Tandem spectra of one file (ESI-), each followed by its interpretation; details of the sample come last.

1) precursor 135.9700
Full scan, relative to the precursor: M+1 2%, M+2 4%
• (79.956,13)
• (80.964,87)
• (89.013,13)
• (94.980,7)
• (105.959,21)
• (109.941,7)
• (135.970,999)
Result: Ion C2H2NO4S-, likely [M-H]- of C2H3NO4S; structure open. tR 0.2 min. Collision energy 30.
Structure candidates for C2H3NO4S [M-H]-, most likely first: isocyanatomethanesulfonic acid, O=C=NCS(=O)(=O)O: 0.19 | O=C1COS(=O)(=O)N1 (in silico): 0.05 | something else: 0.76
Peak formulas, by exact mass: 135.970 = C2H2NO4S- precursor | 105.959 = CNO3S- loss of CH2O | 80.964 = HO3S- loss of C2HNO

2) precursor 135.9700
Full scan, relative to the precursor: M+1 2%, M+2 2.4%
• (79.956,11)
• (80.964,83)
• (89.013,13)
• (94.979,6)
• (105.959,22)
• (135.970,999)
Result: Ion C2H2NO4S-, likely [M-H]- of C2H3NO4S; structure open. tR 0.3 min. Collision energy 30.
Structure candidates for C2H3NO4S [M-H]-, most likely first: isocyanatomethanesulfonic acid, O=C=NCS(=O)(=O)O: 0.19 | O=C1COS(=O)(=O)N1 (in silico): 0.05 | something else: 0.76
Peak formulas, by exact mass: 135.970 = C2H2NO4S- precursor | 105.959 = CNO3S- loss of CH2O | 80.964 = HO3S- loss of C2HNO

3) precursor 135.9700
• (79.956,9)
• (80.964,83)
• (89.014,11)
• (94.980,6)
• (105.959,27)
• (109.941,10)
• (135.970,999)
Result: Ion C2H2NO4S-, likely [M-H]- of C2H3NO4S; structure open. tR 0.3 min. Collision energy 30.
Structure candidates for C2H3NO4S [M-H]-, most likely first: isocyanatomethanesulfonic acid, O=C=NCS(=O)(=O)O: 0.19 | O=C1COS(=O)(=O)N1 (in silico): 0.05 | something else: 0.76
Peak formulas, by exact mass: 135.970 = C2H2NO4S- precursor | 105.959 = CNO3S- loss of CH2O | 80.964 = HO3S- loss of C2HNO

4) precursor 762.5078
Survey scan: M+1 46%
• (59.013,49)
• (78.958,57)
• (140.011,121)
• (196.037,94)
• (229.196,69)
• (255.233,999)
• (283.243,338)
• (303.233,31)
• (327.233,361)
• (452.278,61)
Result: Fragments are those of a phosphatidylethanolamine. Mass fits PE 16:0_22:6, C43H74NO8P, as [M-H]-. tR 0.6 min. Collision energy 30.
Peak formulas, by exact mass: 327.233 = C22H31O2- | 283.243 = C21H31- | 255.233 = C16H31O2- | 229.196 = C17H25- | 196.037 = C5H11NO5P- | 140.011 = C2H7NO4P- | 78.958 = O3P- | 59.013 = C2H3O2-

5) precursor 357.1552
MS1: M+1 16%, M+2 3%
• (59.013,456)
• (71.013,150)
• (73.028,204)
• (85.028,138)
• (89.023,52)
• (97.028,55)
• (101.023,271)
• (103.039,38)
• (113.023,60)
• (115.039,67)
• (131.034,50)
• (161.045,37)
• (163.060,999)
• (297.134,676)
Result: The ion is C17H25O8-. tR 0.6 min. Collision energy 30.
Peak formulas, by exact mass: 297.134 = C15H21O6- loss of C2H4O2 | 163.060 = C6H11O5- | 131.034 = C5H7O4- | 115.039 = C5H7O3- | 113.023 = C5H5O3- | 101.023 = C4H5O3- | 97.028 = C5H5O2- | 89.023 = C3H5O3- | 85.028 = C4H5O2- | 73.028 = C3H5O2- | 71.013 = C3H3O2- | 59.013 = C2H3O2-

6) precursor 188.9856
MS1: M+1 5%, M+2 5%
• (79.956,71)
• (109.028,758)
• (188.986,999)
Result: Ion C6H5O5S-, likely [M-H]- of C6H6O5S; structure open. tR 0.6 min. Collision energy 30.
Structure candidates for C6H6O5S [M-H]-, most likely first: Pyrocatechol sulfate, O=S(=O)(O)Oc1ccccc1O: 0.33 | Quinol sulfate, O=S(=O)(O)Oc1ccc(O)cc1: 0.05 | something else: 0.62
Peak formulas, by exact mass: 188.986 = C6H5O5S- precursor | 109.028 = C6H5O2- loss of SO3

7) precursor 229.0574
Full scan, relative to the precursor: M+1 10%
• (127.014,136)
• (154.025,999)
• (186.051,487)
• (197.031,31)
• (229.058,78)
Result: Ion C7H9N4O5-, likely [M-H]- of C7H10N4O5; structure open. tR 0.6 min. Collision energy 30.
Structure candidates for C7H10N4O5 [M-H]-, most likely first: 4,5-dimethoxy-7,9-dihydro-3H-purine-2,6,8-trione, COC12NC(=O)NC(=O)C1(OC)NC(=O)N2: 0.36 | (5-methoxy-1-methyl-2,4,6-trioxo-1,3-diazinan-5-yl)urea, COC1(NC(N)=O)C(=O)NC(=O)N(C)C1=O: 0.04 | 1-(5-methoxy-2,4,6-trioxo-1,3-diazinan-5-yl)-3-methylurea, CNC(=O)NC1(OC)C(=O)NC(=O)NC1=O: 0.03 | something else: 0.57
Peak formulas, by exact mass: 229.058 = C7H9N4O5- precursor | 186.051 = C6H8N3O4- loss of HNCO | 154.025 = C5H4N3O3- loss of C2H5NO2 | 127.014 = C4H3N2O3-

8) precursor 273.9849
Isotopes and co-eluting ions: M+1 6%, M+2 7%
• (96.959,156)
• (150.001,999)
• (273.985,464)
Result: Ion C9H8NO5S2-, likely [M-H]- of C9H9NO5S2; structure open. tR 0.6 min. Collision energy 30.
Structure candidates for C9H9NO5S2 [M-H]-, most likely first: O=c1c2ccccc2sn1CCOS(=O)(=O)O (in silico): 0.08 | O=c1sc2ccccc2n1CCOS(=O)(=O)O (in silico): 0.05 | something else: 0.87
Peak formulas, by exact mass: 273.985 = C9H8NO5S2- precursor | 150.001 = C7H4NOS- | 96.959 = HO4S-

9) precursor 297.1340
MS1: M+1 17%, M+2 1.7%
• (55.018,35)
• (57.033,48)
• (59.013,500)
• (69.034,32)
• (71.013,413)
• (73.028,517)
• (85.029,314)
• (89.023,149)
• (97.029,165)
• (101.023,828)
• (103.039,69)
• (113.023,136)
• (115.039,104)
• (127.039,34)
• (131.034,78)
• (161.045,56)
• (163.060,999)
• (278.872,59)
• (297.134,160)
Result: Ion C15H21O6-, likely [M-H]- of C15H22O6; structure open. tR 0.7 min. Collision energy 30.
Peak formulas, by exact mass: 297.134 = C15H21O6- precursor | 163.060 = C6H11O5- | 161.045 = C6H9O5- | 131.034 = C5H7O4- | 115.039 = C5H7O3- | 113.023 = C5H5O3- | 103.039 = C4H7O3- | 101.023 = C4H5O3- | 97.029 = C5H5O2- | 89.023 = C3H5O3- | 85.029 = C4H5O2- | 73.028 = C3H5O2- | 71.013 = C3H3O2- | 59.013 = C2H3O2- | 57.033 = C3H5O-

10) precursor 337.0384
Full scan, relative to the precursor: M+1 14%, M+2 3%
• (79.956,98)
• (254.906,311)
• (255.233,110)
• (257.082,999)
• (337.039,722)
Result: Ion C15H13O7S-, likely [M-H]- of C15H14O7S; structure open. tR 0.7 min. Collision energy 30.
Peak formulas, by exact mass: 337.039 = C15H13O7S- precursor | 257.082 = C15H13O4- loss of SO3

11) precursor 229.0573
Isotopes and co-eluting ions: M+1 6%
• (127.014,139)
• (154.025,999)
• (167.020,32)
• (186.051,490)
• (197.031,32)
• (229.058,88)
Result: Ion C7H9N4O5-, likely [M-H]- of C7H10N4O5; structure open. tR 0.7 min. Collision energy 30.
Structure candidates for C7H10N4O5 [M-H]-, most likely first: 4,5-dimethoxy-7,9-dihydro-3H-purine-2,6,8-trione, COC12NC(=O)NC(=O)C1(OC)NC(=O)N2: 0.36 | (5-methoxy-1-methyl-2,4,6-trioxo-1,3-diazinan-5-yl)urea, COC1(NC(N)=O)C(=O)NC(=O)N(C)C1=O: 0.04 | 1-(5-methoxy-2,4,6-trioxo-1,3-diazinan-5-yl)-3-methylurea, CNC(=O)NC1(OC)C(=O)NC(=O)NC1=O: 0.03 | something else: 0.57
Peak formulas, by exact mass: 229.058 = C7H9N4O5- precursor | 186.051 = C6H8N3O4- loss of HNCO | 154.025 = C5H4N3O3- loss of C2H5NO2 | 127.014 = C4H3N2O3-

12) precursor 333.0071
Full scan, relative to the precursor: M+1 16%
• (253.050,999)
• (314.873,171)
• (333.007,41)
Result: Ion C15H9O7S-, likely [M-H]- of C15H10O7S; structure open. tR 0.7 min. Collision energy 30.
Peak formulas, by exact mass: 333.007 = C15H9O7S- precursor | 253.050 = C15H9O4- loss of SO3

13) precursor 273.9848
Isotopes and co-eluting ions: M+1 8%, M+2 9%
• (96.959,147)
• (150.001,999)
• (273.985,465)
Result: Ion C9H8NO5S2-, likely [M-H]- of C9H9NO5S2; structure open. tR 0.7 min. Collision energy 30.
Structure candidates for C9H9NO5S2 [M-H]-, most likely first: O=c1c2ccccc2sn1CCOS(=O)(=O)O (in silico): 0.08 | O=c1sc2ccccc2n1CCOS(=O)(=O)O (in silico): 0.05 | something else: 0.87
Peak formulas, by exact mass: 273.985 = C9H8NO5S2- precursor | 150.001 = C7H4NOS- | 96.959 = HO4S-

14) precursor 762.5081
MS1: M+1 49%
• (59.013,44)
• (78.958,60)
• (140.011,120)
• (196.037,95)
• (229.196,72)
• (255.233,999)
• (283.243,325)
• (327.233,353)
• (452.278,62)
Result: phosphatidylethanolamine; PE 16:0_22:6; C43H74NO8P; [M-H]-. tR 0.7 min. Collision energy 30.
Peak formulas, by exact mass: 452.278 = C28H38NO4- | 327.233 = C22H31O2- | 283.243 = C21H31- | 255.233 = C16H31O2- | 229.196 = C17H25- | 196.037 = C5H11NO5P- | 140.011 = C2H7NO4P- | 78.958 = O3P- | 59.013 = C2H3O2-

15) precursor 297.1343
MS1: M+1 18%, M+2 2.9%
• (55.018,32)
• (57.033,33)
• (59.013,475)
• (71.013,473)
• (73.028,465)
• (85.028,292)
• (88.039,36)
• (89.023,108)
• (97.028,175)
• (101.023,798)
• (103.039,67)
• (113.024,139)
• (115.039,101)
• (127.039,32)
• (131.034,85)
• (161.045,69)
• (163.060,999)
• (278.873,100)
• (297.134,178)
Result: Ion C15H21O6-, likely [M-H]- of C15H22O6; structure open. tR 0.7 min. Collision energy 30.
Peak formulas, by exact mass: 297.134 = C15H21O6- precursor | 163.060 = C6H11O5- | 161.045 = C6H9O5- | 131.034 = C5H7O4- | 115.039 = C5H7O3- | 113.024 = C5H5O3- | 103.039 = C4H7O3- | 101.023 = C4H5O3- | 97.028 = C5H5O2- | 89.023 = C3H5O3- | 85.028 = C4H5O2- | 73.028 = C3H5O2- | 71.013 = C3H3O2- | 59.013 = C2H3O2-

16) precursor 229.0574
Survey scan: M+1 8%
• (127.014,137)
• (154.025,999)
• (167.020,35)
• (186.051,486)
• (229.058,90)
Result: Ion C7H9N4O5-, likely [M-H]- of C7H10N4O5; structure open. tR 0.8 min. Collision energy 30.
Structure candidates for C7H10N4O5 [M-H]-, most likely first: 4,5-dimethoxy-7,9-dihydro-3H-purine-2,6,8-trione, COC12NC(=O)NC(=O)C1(OC)NC(=O)N2: 0.36 | (5-methoxy-1-methyl-2,4,6-trioxo-1,3-diazinan-5-yl)urea, COC1(NC(N)=O)C(=O)NC(=O)N(C)C1=O: 0.04 | 1-(5-methoxy-2,4,6-trioxo-1,3-diazinan-5-yl)-3-methylurea, CNC(=O)NC1(OC)C(=O)NC(=O)NC1=O: 0.03 | something else: 0.57
Peak formulas, by exact mass: 229.058 = C7H9N4O5- precursor | 186.051 = C6H8N3O4- loss of HNCO | 154.025 = C5H4N3O3- loss of C2H5NO2 | 127.014 = C4H3N2O3-

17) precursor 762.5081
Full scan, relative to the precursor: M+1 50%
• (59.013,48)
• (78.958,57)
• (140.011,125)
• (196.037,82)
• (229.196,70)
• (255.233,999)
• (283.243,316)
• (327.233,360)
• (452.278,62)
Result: Fragments are those of a phosphatidylethanolamine. Mass fits PE 16:0_22:6, C43H74NO8P, as [M-H]-. tR 0.8 min. Collision energy 30.
Peak formulas, by exact mass: 327.233 = C22H31O2- | 283.243 = C21H31- | 255.233 = C16H31O2- | 229.196 = C17H25- | 196.037 = C5H11NO5P- | 140.011 = C2H7NO4P- | 78.958 = O3P- | 59.013 = C2H3O2-

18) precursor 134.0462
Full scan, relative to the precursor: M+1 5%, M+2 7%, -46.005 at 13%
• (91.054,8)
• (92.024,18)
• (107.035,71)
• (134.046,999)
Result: The ion is C5H4N5-. tR 0.8 min. Collision energy 30.
Peak formulas, by exact mass: 134.046 = C5H4N5- precursor | 107.035 = C4H3N4- loss of HCN | 92.024 = C4H2N3- loss of CH2N2

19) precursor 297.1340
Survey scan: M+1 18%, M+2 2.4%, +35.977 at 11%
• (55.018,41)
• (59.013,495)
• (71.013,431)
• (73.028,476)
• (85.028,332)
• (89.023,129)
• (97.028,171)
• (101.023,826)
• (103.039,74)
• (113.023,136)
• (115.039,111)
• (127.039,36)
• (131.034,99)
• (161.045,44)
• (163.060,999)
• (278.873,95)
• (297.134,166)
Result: Ion C15H21O6-, likely [M-H]- of C15H22O6; structure open. tR 0.8 min. Collision energy 30.
Peak formulas, by exact mass: 297.134 = C15H21O6- precursor | 163.060 = C6H11O5- | 161.045 = C6H9O5- | 131.034 = C5H7O4- | 115.039 = C5H7O3- | 113.023 = C5H5O3- | 103.039 = C4H7O3- | 101.023 = C4H5O3- | 97.028 = C5H5O2- | 89.023 = C3H5O3- | 85.028 = C4H5O2- | 73.028 = C3H5O2- | 71.013 = C3H3O2- | 59.013 = C2H3O2- | 55.018 = C3H3O-

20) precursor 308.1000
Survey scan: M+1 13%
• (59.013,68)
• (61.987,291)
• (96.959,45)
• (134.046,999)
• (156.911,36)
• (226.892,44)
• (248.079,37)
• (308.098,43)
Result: The ion is C12H14N5O5-. Likely class: Purine nucleosides. tR 0.8 min. Collision energy 30.
Peak formulas, by exact mass: 308.098 = C12H14N5O5- precursor | 134.046 = C5H4N5- | 59.013 = C2H3O2-

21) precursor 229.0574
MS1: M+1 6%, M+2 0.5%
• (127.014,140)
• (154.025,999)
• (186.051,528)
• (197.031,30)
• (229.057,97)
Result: Ion C7H9N4O5-, likely [M-H]- of C7H10N4O5; structure open. tR 0.8 min. Collision energy 30.
Structure candidates for C7H10N4O5 [M-H]-, most likely first: 4,5-dimethoxy-7,9-dihydro-3H-purine-2,6,8-trione, COC12NC(=O)NC(=O)C1(OC)NC(=O)N2: 0.36 | (5-methoxy-1-methyl-2,4,6-trioxo-1,3-diazinan-5-yl)urea, COC1(NC(N)=O)C(=O)NC(=O)N(C)C1=O: 0.04 | 1-(5-methoxy-2,4,6-trioxo-1,3-diazinan-5-yl)-3-methylurea, CNC(=O)NC1(OC)C(=O)NC(=O)NC1=O: 0.03 | something else: 0.57
Peak formulas, by exact mass: 229.057 = C7H9N4O5- precursor | 186.051 = C6H8N3O4- loss of HNCO | 154.025 = C5H4N3O3- loss of C2H5NO2 | 127.014 = C4H3N2O3-

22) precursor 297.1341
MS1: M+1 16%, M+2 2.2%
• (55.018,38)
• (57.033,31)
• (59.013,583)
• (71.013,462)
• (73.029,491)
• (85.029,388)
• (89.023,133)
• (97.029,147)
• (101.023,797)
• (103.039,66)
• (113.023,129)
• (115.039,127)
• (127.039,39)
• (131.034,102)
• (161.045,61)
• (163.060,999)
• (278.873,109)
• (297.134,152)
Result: Ion C15H21O6-, likely [M-H]- of C15H22O6; structure open. tR 0.9 min. Collision energy 30.
Peak formulas, by exact mass: 297.134 = C15H21O6- precursor | 163.060 = C6H11O5- | 161.045 = C6H9O5- | 131.034 = C5H7O4- | 115.039 = C5H7O3- | 113.023 = C5H5O3- | 103.039 = C4H7O3- | 101.023 = C4H5O3- | 97.029 = C5H5O2- | 89.023 = C3H5O3- | 85.029 = C4H5O2- | 73.029 = C3H5O2- | 71.013 = C3H3O2- | 59.013 = C2H3O2-

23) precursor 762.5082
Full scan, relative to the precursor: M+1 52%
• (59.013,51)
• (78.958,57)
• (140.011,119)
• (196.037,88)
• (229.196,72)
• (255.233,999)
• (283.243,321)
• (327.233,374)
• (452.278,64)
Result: [M-H]- of PE 16:0_22:6, C43H74NO8P (rule-based lipid annotation). tR 0.9 min. Collision energy 30.
Peak formulas, by exact mass: 452.278 = C28H38NO4- | 283.243 = C21H31- | 255.233 = C16H31O2- | 229.196 = C17H25- | 196.037 = C5H11NO5P- | 140.011 = C2H7NO4P- | 78.958 = O3P- | 59.013 = C2H3O2-

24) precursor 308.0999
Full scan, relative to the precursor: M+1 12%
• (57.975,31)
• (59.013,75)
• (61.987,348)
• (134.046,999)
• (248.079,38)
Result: The ion is C12H14N5O5-. Likely class: Purine nucleosides. tR 0.9 min. Collision energy 30.
Peak formulas, by exact mass: 134.046 = C5H4N5- | 59.013 = C2H3O2-

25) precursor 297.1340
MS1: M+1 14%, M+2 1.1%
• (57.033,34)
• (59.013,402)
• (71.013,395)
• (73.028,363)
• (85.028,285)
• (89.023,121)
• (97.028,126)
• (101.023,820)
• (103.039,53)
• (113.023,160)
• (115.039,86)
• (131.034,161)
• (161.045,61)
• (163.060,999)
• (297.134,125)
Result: The ion is C15H21O6-. tR 0.9 min. Collision energy 30.
Peak formulas, by exact mass: 297.134 = C15H21O6- precursor | 163.060 = C6H11O5- | 161.045 = C6H9O5- | 131.034 = C5H7O4- | 115.039 = C5H7O3- | 113.023 = C5H5O3- | 103.039 = C4H7O3- | 101.023 = C4H5O3- | 97.028 = C5H5O2- | 89.023 = C3H5O3- | 85.028 = C4H5O2- | 73.028 = C3H5O2- | 71.013 = C3H3O2- | 59.013 = C2H3O2-

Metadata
Organism: Mus musculus
MS platform: Thermo Q Exactive HF-X Orbitrap
Run details: genotype: wild type; material: Liver; extract: acetonitrile/methanol/water 4/4/2; treatment: fed (control); method: HILIC negative mode; chromatography: HILIC; Merck ZIC-HILIC (2.1x100 mm, 3.5 μm)
Data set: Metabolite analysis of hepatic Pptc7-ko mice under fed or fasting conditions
